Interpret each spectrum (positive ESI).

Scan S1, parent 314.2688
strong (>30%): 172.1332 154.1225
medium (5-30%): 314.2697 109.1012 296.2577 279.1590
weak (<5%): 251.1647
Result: C18H36NO3+; most likely C18H35NO3 as [M+H]+. No structure assigned. Confidence 0.83. Eluted at 7.9 min.
Peaks: 109.1012 C8H13+; 154.1225 C9H16NO+; 172.1332 C9H18NO2+; 296.2577 C18H34NO2+ (loss of H2O); 314.2697 precursor

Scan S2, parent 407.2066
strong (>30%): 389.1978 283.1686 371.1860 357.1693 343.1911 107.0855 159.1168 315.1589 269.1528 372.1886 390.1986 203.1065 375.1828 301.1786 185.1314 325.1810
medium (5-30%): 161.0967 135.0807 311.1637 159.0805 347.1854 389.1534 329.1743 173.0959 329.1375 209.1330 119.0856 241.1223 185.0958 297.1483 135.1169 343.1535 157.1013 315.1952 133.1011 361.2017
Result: Unassigned. Eluted at 7.9 min.

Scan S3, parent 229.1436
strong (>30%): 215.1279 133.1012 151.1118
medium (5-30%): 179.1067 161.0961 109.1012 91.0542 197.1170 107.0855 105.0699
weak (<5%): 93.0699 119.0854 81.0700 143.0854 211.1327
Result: C12H21O4+; most likely C12H20O4 as [M+H]+. No structure assigned. Confidence 0.99. Eluted at 8.0 min.
Peaks: 81.0700 C6H9+; 91.0542 C7H7+; 93.0699 C7H9+; 105.0699 C8H9+; 107.0855 C8H11+; 109.1012 C8H13+; 119.0854 C9H11+; 133.1012 C10H13+ (loss of C2H8O4); 143.0854 C11H11+ (loss of CH10O4); 151.1118 C10H15O+ (loss of C2H6O3); 161.0961 C11H13O+ (loss of CH8O3); 179.1067 C11H15O2+ (loss of CH6O2); 197.1170 C11H17O3+ (loss of CH4O); 215.1279 C11H19O4+ (loss of CH2)

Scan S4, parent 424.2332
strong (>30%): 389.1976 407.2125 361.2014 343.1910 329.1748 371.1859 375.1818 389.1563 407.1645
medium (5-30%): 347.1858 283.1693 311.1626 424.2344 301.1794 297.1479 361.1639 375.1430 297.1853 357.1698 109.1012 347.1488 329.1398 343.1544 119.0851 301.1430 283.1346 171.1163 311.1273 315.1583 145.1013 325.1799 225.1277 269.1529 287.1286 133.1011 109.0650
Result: C22H34NO7+; most likely C22H30O7 as [M+NH4]+. No structure assigned. Confidence 0.95. Eluted at 8.0 min.
Peaks: 109.0650 C7H9O+; 109.1012 C8H13+; 119.0851 C9H11+; 133.1011 C10H13+; 145.1013 C11H13+; 171.1163 C13H15+; 225.1277 C16H17O+; 283.1693 C19H23O2+; 297.1479 C19H21O3+; 297.1853 C20H25O2+; 301.1794 C19H25O3+; 311.1273 C19H19O4+; 311.1626 C20H23O3+; 315.1583 C19H23O4+; 325.1799 C21H25O3+ (loss of CH9NO4); 329.1398 C19H21O5+ (loss of C3H13NO2); 329.1748 C20H25O4+ (loss of C2H9NO3); 343.1544 C20H23O5+ (loss of C2H11NO2); 343.1910 C21H27O4+ (loss of CH7NO3); 347.1488 C19H23O6+ (loss of C3H11NO); 347.1858 C20H27O5+ (loss of C2H7NO2); 357.1698 C21H25O5+ (loss of CH9NO2); 361.1639 C20H25O6+ (loss of C2H9NO); 361.2014 C21H29O5+ (loss of CH5NO2); 371.1859 C22H27O5+ (loss of 2 H2O + NH3); 375.1818 C21H27O6+ (loss of CH7NO); 389.1976 C22H29O6+ (loss of H2O + NH3); 424.2344 precursor

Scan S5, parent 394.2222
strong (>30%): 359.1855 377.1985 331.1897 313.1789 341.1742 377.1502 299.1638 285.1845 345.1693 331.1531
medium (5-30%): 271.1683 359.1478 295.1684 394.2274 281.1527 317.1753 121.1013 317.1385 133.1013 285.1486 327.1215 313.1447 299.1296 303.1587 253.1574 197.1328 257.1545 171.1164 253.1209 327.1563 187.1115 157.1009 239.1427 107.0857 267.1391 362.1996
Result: C21H32NO6+; most likely C21H28O6 as [M+NH4]+. No structure assigned. Confidence 0.98. Eluted at 8.0 min.
Peaks: 107.0857 C8H11+; 121.1013 C9H13+; 133.1013 C10H13+; 157.1009 C12H13+; 171.1164 C13H15+; 187.1115 C13H15O+; 197.1328 C15H17+; 253.1574 C18H21O+; 257.1545 C17H21O2+; 267.1391 C18H19O2+; 271.1683 C18H23O2+; 281.1527 C19H21O2+; 285.1486 C18H21O3+; 285.1845 C19H25O2+; 295.1684 C20H23O2+ (loss of CH9NO4); 299.1296 C18H19O4+ (loss of C3H13NO2); 299.1638 C19H23O3+ (loss of C2H9NO3); 303.1587 C18H23O4+ (loss of C3H9NO2); 313.1447 C19H21O4+ (loss of C2H11NO2); 313.1789 C20H25O3+ (loss of CH7NO3); 317.1385 C18H21O5+ (loss of C3H11NO); 317.1753 C19H25O4+ (loss of C2H7NO2); 331.1531 C19H23O5+ (loss of C2H9NO); 331.1897 C20H27O4+ (loss of CH5NO2); 341.1742 C21H25O4+ (loss of 2 H2O + NH3); 345.1693 C20H25O5+ (loss of CH7NO); 359.1855 C21H27O5+ (loss of H2O + NH3)

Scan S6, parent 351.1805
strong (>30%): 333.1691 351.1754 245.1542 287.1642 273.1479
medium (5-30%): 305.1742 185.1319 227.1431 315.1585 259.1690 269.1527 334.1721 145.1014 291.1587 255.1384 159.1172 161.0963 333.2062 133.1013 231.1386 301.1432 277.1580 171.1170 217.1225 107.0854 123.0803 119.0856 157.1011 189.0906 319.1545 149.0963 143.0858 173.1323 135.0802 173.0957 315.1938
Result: Not annotated. Eluted at 8.0 min.

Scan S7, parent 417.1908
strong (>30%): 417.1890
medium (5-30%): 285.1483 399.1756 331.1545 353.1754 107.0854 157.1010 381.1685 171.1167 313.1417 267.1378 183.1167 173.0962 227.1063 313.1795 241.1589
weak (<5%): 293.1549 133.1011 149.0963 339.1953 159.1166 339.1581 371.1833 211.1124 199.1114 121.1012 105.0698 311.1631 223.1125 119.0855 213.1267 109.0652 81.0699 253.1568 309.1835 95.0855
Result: The ion is C23H29O7+. Confidence 0.99. Eluted at 8.0 min.
Peaks: 81.0699 C6H9+; 95.0855 C7H11+; 105.0698 C8H9+; 107.0854 C8H11+; 109.0652 C7H9O+; 119.0855 C9H11+; 121.1012 C9H13+; 133.1011 C10H13+; 149.0963 C10H13O+; 157.1010 C12H13+; 159.1166 C12H15+; 171.1167 C13H15+; 173.0962 C12H13O+; 183.1167 C14H15+; 199.1114 C14H15O+; 211.1124 C15H15O+; 213.1267 C15H17O+; 223.1125 C16H15O+; 227.1063 C15H15O2+; 241.1589 C17H21O+; 267.1378 C18H19O2+; 285.1483 C18H21O3+; 293.1549 C20H21O2+; 309.1835 C21H25O2+; 311.1631 C20H23O3+; 313.1417 C19H21O4+; 313.1795 C20H25O3+; 331.1545 C19H23O5+ (loss of C4H6O2); 339.1581 C21H23O4+ (loss of C2H6O3); 339.1953 C22H27O3+ (loss of CH2O4); 353.1754 C22H25O4+ (loss of CH2O2 + H2O); 371.1833 C22H27O5+ (loss of CH2O2); 381.1685 C23H25O5+ (loss of 2 H2O); 417.1890 precursor

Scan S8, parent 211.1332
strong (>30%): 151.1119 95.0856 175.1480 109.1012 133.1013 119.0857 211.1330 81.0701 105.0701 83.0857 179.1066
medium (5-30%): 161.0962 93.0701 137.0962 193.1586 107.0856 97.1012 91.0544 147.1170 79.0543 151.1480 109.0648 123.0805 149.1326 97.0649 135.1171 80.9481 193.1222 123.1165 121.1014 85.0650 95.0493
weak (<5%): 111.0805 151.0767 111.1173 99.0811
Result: The ion is C12H19O3+. Confidence 1.00. Eluted at 8.1 min.
Peaks: 79.0543 C6H7+; 81.0701 C6H9+; 83.0857 C6H11+; 85.0650 C5H9O+; 91.0544 C7H7+; 93.0701 C7H9+; 95.0493 C6H7O+; 95.0856 C7H11+; 97.0649 C6H9O+; 97.1012 C7H13+; 105.0701 C8H9+; 107.0856 C8H11+; 109.0648 C7H9O+; 109.1012 C8H13+; 111.0805 C7H11O+; 119.0857 C9H11+ (loss of C3H8O3); 121.1014 C9H13+ (loss of C3H6O3); 123.0805 C8H11O+ (loss of C4H8O2); 123.1165 C9H15+ (loss of C3H4O3); 133.1013 C10H13+ (loss of C2H6O3); 135.1171 C10H15+ (loss of C2H4O3); 137.0962 C9H13O+ (loss of C3H6O2); 147.1170 C11H15+ (loss of CH2O2 + H2O); 149.1326 C11H17+ (loss of CH2O3); 151.1119 C10H15O+ (loss of C2H4O2); 161.0962 C11H13O+ (loss of CH6O2); 179.1066 C11H15O2+ (loss of CH4O); 193.1222 C12H17O2+ (loss of H2O); 211.1330 precursor

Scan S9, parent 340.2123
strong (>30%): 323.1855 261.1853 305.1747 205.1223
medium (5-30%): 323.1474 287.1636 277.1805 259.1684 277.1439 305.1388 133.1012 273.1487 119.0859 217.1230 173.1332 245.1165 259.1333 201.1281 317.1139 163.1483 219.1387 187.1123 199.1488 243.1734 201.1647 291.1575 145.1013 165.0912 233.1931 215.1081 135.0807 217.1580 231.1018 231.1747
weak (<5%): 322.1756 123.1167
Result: C18H30NO5+; most likely C18H26O5 as [M+NH4]+. No structure assigned. Confidence 0.96. Eluted at 8.1 min.
Peaks: 119.0859 C9H11+; 123.1167 C9H15+; 133.1012 C10H13+; 135.0807 C9H11O+; 145.1013 C11H13+; 163.1483 C12H19+; 165.0912 C10H13O2+; 173.1332 C13H17+; 187.1123 C13H15O+; 199.1488 C15H19+; 201.1647 C15H21+; 205.1223 C13H17O2+; 217.1580 C15H21O+; 219.1387 C14H19O2+; 231.1747 C16H23O+; 243.1734 C17H23O+ (loss of CH7NO4); 245.1165 C15H17O3+ (loss of C3H13NO2); 259.1333 C16H19O3+ (loss of C2H11NO2); 259.1684 C17H23O2+ (loss of CH7NO3); 261.1853 C17H25O2+ (loss of CH5NO3); 273.1487 C17H21O3+ (loss of CH9NO2); 277.1439 C16H21O4+ (loss of C2H9NO); 277.1805 C17H25O3+ (loss of CH5NO2); 287.1636 C18H23O3+ (loss of 2 H2O + NH3); 291.1575 C17H23O4+ (loss of CH7NO); 305.1747 C18H25O4+ (loss of H2O + NH3); 323.1855 C18H27O5+ (loss of NH3)

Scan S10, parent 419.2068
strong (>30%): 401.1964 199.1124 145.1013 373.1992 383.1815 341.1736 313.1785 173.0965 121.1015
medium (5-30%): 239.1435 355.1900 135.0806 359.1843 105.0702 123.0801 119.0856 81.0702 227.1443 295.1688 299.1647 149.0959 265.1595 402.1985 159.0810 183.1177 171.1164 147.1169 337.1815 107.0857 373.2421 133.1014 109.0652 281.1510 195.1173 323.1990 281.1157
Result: No confident match or formula. Eluted at 8.1 min.

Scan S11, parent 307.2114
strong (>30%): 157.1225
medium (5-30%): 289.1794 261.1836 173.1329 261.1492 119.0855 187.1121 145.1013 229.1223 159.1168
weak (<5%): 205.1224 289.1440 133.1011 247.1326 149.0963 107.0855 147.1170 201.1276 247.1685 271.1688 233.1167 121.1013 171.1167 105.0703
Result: C15H31O6+; most likely C15H30O6 as [M+H]+. No structure assigned. Confidence 0.95. Eluted at 8.2 min.
Peaks: 107.0855 C8H11+; 119.0855 C9H11+; 133.1011 C10H13+; 145.1013 C11H13+; 149.0963 C10H13O+; 157.1225 C9H17O2+; 159.1168 C12H15+; 173.1329 C13H17+; 205.1224 C13H17O2+
Ranked candidates for C15H30O6 [M+H]+: 2-[2-[2-(2-hydroxyethoxy)ethoxy]ethoxy]ethyl heptanoate, CCCCCCC(=O)OCCOCCOCCOCCO, p=34%; other, p=66%

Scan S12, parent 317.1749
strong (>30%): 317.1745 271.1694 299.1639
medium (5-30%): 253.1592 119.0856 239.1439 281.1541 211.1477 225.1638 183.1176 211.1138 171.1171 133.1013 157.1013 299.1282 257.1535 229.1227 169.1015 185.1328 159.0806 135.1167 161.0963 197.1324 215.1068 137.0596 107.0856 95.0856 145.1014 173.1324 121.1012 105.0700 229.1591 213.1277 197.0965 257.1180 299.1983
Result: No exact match. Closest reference: Psilostachyin B, C=C1C(=O)OC2C1CCC(C)=C1CCC(=O)OC12C ([M+H]+ 263.1278), shifted by +54.0470 (+C4H6). Ion C19H25O4+, neutral C19H24O4. The scaffold is a hypothesis. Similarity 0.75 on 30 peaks. Eluted at 8.2 min.
Peaks: 105.0700 C8H9+; 107.0856 C8H11+; 119.0856 C9H11+; 121.1012 C9H13+; 133.1013 C10H13+; 135.1167 C10H15+; 145.1014 C11H13+; 157.1013 C12H13+; 161.0963 C11H13O+; 169.1015 C13H13+; 171.1171 C13H15+; 173.1324 C13H17+; 183.1176 C14H15+; 185.1328 C14H17+; 197.1324 C15H17+; 211.1477 C16H19+; 215.1068 C14H15O2+; 225.1638 C17H21+ (loss of C2H4O4); 229.1227 C15H17O2+ (loss of C4H8O2); 229.1591 C16H21O+ (loss of C3H4O3); 239.1439 C17H19O+ (loss of C2H6O3); 253.1592 C18H21O+ (loss of CH2O2 + H2O); 257.1180 C16H17O3+ (loss of C3H8O); 257.1535 C17H21O2+ (loss of C2H4O2); 271.1694 C18H23O2+ (loss of CH2O2); 281.1541 C19H21O2+ (loss of 2 H2O); 299.1639 C19H23O3+ (loss of H2O); 317.1745 precursor

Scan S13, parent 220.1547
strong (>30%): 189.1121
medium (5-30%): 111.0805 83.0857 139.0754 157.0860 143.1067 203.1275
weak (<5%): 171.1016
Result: C10H22NO4+; most likely C10H18O4 as [M+NH4]+. No structure assigned. Likely class: Fatty Acyls. Confidence 0.99. Eluted at 8.2 min.
Peaks: 83.0857 C6H11+; 111.0805 C7H11O+; 139.0754 C8H11O2+ (loss of C2H11NO2); 143.1067 C8H15O2+ (loss of C2H7NO2); 157.0860 C8H13O3+ (loss of C2H9NO); 171.1016 C9H15O3+ (loss of CH7NO); 189.1121 C9H17O4+ (loss of CH5N); 203.1275 C10H19O4+ (loss of NH3)
Ranked candidates for C10H18O4 [M+NH4]+: Dimethyl suberate, COC(=O)CCCCCCC(=O)OC, p=43%; COC(=O)CCCCCCCC(=O)O, p=4%; Sebacic acid, O=C(O)CCCCCCCCC(=O)O, p=3%; other, p=50%

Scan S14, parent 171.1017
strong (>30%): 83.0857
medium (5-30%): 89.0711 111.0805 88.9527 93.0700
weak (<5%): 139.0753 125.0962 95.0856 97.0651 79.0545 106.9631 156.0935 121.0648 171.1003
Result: The ion is C9H15O3+. Confidence 1.00. Eluted at 8.2 min.
Peaks: 83.0857 C6H11+ (loss of C3H4O3); 93.0700 C7H9+ (loss of C2H6O3); 111.0805 C7H11O+ (loss of C2H4O2); 125.0962 C8H13O+ (loss of CH2O2); 139.0753 C8H11O2+ (loss of CH4O); 171.1003 precursor

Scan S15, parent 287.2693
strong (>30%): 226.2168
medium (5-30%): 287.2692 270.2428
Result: C16H35N2O2+; most likely C16H34N2O2 as [M+H]+. No structure assigned. Confidence 0.99. Eluted at 8.3 min.
Peaks: 226.2168 C14H28NO+ (loss of C2H7NO); 270.2428 C16H32NO2+ (loss of NH3); 287.2692 precursor
Ranked candidates for C16H34N2O2 [M+H]+: N-[2-(2-hydroxyethylamino)ethyl]dodecanamide, CCCCCCCCCCCC(=O)NCCNCCO, p=23%; other, p=77%

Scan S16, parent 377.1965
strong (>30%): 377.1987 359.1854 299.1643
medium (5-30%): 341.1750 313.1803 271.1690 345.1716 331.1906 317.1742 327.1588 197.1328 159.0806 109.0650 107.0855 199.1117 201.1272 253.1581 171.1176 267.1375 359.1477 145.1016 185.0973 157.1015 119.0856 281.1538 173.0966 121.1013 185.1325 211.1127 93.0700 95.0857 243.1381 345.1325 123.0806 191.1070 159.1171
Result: Not annotated. Eluted at 8.4 min.

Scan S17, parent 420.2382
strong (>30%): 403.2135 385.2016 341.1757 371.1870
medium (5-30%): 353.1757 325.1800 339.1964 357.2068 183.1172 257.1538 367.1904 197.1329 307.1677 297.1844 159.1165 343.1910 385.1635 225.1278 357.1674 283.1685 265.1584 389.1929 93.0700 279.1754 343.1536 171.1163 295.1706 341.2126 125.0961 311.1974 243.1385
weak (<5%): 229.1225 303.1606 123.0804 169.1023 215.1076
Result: C23H34NO6+; most likely C23H30O6 as [M+NH4]+. No structure assigned. Confidence 0.92. Eluted at 8.4 min.
Peaks: 93.0700 C7H9+; 123.0804 C8H11O+; 125.0961 C8H13O+; 159.1165 C12H15+; 171.1163 C13H15+; 183.1172 C14H15+; 197.1329 C15H17+; 215.1076 C14H15O2+; 225.1278 C16H17O+; 229.1225 C15H17O2+; 243.1385 C16H19O2+; 257.1538 C17H21O2+; 279.1754 C20H23O+; 283.1685 C19H23O2+; 295.1706 C20H23O2+; 297.1844 C20H25O2+; 303.1606 C18H23O4+; 307.1677 C21H23O2+; 325.1800 C21H25O3+ (loss of C2H9NO3); 339.1964 C22H27O3+ (loss of CH7NO3); 341.1757 C21H25O4+ (loss of C2H9NO2); 341.2126 C22H29O3+ (loss of CH5NO3); 343.1536 C20H23O5+ (loss of C3H11NO); 343.1910 C21H27O4+ (loss of C2H7NO2); 353.1757 C22H25O4+ (loss of CH9NO2); 357.2068 C22H29O4+ (loss of CH5NO2); 367.1904 C23H27O4+ (loss of 2 H2O + NH3); 371.1870 C22H27O5+ (loss of CH7NO); 385.2016 C23H29O5+ (loss of H2O + NH3); 403.2135 C23H31O6+ (loss of NH3)

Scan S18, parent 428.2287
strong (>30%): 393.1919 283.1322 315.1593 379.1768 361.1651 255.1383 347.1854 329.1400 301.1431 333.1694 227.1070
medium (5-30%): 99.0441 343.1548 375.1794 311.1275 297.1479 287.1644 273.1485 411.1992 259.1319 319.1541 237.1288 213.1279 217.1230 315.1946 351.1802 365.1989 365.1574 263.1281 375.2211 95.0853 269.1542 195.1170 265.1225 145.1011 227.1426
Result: C21H34NO8+; most likely C21H30O8 as [M+NH4]+. No structure assigned. Confidence 0.97. Eluted at 8.4 min.
Peaks: 95.0853 C7H11+; 99.0441 C5H7O2+; 145.1011 C11H13+; 195.1170 C15H15+; 213.1279 C15H17O+; 217.1230 C14H17O2+; 227.1070 C15H15O2+; 227.1426 C16H19O+; 263.1281 C15H19O4+; 265.1225 C18H17O2+; 269.1542 C18H21O2+; 283.1322 C18H19O3+; 287.1644 C18H23O3+; 297.1479 C19H21O3+; 301.1431 C18H21O4+; 311.1275 C19H19O4+; 315.1593 C19H23O4+; 315.1946 C20H27O3+; 319.1541 C18H23O5+; 329.1400 C19H21O5+ (loss of C2H13NO3); 333.1694 C19H25O5+ (loss of C2H9NO3); 343.1548 C20H23O5+ (loss of CH11NO3); 347.1854 C20H27O5+ (loss of CH7NO3); 351.1802 C19H27O6+ (loss of C2H7NO2); 361.1651 C20H25O6+ (loss of CH9NO2); 375.1794 C21H27O6+ (loss of 2 H2O + NH3); 379.1768 C20H27O7+ (loss of CH7NO); 393.1919 C21H29O7+ (loss of H2O + NH3); 411.1992 C21H31O8+ (loss of NH3)

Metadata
Source given for the study: environmental samples
Acquired on: Q Exactive
Material: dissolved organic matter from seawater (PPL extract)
Extract: solid phase extraction (PPL), methanol
Method: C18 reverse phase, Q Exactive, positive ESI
Project: Lab ETNP 2017 and 2018
Repository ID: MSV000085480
